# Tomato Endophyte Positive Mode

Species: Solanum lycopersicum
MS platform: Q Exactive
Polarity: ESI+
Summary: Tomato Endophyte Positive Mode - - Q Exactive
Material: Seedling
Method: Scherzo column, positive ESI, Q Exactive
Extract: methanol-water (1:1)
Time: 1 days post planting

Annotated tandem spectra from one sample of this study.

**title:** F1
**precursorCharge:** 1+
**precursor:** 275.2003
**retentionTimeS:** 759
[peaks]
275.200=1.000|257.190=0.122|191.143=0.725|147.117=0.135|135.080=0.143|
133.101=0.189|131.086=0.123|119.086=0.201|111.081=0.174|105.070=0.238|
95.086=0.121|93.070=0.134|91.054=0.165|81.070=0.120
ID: Composition C18H27O2+; not identified further. May be an in-source fragment.
Peak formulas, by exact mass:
- 275.200 C18H27O2+ (precursor)
- 257.190 C18H25O+
- 191.143 C13H19O+
- 147.117 C11H15+
- 135.080 C9H11O+
- 133.101 C10H13+
- 131.086 C10H11+
- 119.086 C9H11+
- 111.081 C7H11O+
- 105.070 C8H9+
- 95.086 C7H11+
- 93.070 C7H9+
- 91.054 C7H7+
- 81.070 C6H9+

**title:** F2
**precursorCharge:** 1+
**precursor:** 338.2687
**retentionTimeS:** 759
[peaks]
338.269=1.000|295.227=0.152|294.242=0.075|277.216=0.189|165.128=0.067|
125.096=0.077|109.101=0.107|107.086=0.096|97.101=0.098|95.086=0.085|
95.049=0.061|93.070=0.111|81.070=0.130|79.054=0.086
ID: Composition C20H36NO3+; not identified further.
Peak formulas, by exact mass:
- 338.269 C20H36NO3+ (precursor)
- 295.227 C18H31O3+
- 294.242 C18H32NO2+
- 277.216 C18H29O2+
- 165.128 C11H17O+
- 125.096 C8H13O+
- 109.101 C8H13+
- 107.086 C8H11+
- 97.101 C7H13+
- 95.086 C7H11+
- 95.049 C6H7O+
- 93.070 C7H9+
- 81.070 C6H9+
- 79.054 C6H7+

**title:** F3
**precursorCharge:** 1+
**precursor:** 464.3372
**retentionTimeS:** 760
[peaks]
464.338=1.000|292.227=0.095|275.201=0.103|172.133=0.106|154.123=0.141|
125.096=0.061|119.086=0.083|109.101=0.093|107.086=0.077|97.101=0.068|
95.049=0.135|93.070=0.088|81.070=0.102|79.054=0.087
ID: Ion formula probably C27H46NO5+.
Peak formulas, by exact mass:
- 464.338 C27H46NO5+ (precursor)
- 292.227 C18H30NO2+
- 275.201 C18H27O2+
- 172.133 C9H18NO2+
- 154.123 C9H16NO+
- 125.096 C8H13O+
- 119.086 C9H11+
- 109.101 C8H13+
- 107.086 C8H11+
- 97.101 C7H13+
- 95.049 C6H7O+
- 93.070 C7H9+
- 81.070 C6H9+
- 79.054 C6H7+
